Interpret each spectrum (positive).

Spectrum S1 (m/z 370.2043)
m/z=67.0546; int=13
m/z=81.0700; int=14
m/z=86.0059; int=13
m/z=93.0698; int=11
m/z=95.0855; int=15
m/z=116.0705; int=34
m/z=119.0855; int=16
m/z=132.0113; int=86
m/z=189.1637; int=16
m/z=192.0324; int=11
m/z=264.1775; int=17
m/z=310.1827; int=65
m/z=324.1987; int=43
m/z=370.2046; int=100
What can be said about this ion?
C19H32NO4S+; most likely C19H31NO4S as [M+H]+. No structure assigned. Class: Carboxylic acids and derivatives. tR 304 s.

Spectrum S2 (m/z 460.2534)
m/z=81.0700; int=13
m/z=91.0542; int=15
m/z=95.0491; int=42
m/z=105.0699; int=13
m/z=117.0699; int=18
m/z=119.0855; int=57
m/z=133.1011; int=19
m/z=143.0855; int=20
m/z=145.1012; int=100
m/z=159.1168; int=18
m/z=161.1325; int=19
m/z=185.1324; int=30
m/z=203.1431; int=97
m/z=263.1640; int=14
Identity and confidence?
C22H38NO9+; most likely C22H34O9 as [M+NH4]+. No structure assigned. tR 304 s.

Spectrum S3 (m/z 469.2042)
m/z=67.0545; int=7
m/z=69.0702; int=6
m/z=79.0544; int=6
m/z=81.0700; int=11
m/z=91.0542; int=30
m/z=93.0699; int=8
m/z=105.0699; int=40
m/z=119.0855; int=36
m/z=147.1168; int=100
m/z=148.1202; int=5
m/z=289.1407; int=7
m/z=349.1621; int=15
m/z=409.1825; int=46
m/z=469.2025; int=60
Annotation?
C21H34NaO10+; most likely C21H34O10 as [M+Na]+. No structure assigned. Class: Carboxylic acids and derivatives. tR 306 s.

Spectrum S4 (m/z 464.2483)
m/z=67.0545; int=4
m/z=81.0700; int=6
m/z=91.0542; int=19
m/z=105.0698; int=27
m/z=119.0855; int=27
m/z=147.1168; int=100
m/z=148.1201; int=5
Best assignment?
C21H38NO10+; most likely C21H34O10 as [M+NH4]+. No structure assigned. Class: Carboxylic acids and derivatives. tR 307 s.

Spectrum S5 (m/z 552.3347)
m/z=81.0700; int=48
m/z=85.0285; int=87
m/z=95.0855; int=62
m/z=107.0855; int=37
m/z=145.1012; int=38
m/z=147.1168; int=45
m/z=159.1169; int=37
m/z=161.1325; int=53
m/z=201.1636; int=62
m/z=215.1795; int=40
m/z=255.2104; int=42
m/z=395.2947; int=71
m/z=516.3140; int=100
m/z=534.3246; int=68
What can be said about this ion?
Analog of Cys-UDCA (CC(CCC(=O)NC(CS)C(=O)O)C1CCC2C3C(O)CC4CC(O)CCC4(C)C3CCC12C); mass difference +56.0262, +C3H4O. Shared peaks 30, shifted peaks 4. So [M+H]+ of C30H49NO6S. The link is tentative. tR 307 s.

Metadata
Sample origin: Homo sapiens
Instrument: Q Exactive
Study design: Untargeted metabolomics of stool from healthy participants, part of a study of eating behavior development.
This injection: method: C18 RP-UHPLC, Q Exactive, positive mode; clinical group: healthy; extract: ethanol-water (9:1); material: stool
Dataset: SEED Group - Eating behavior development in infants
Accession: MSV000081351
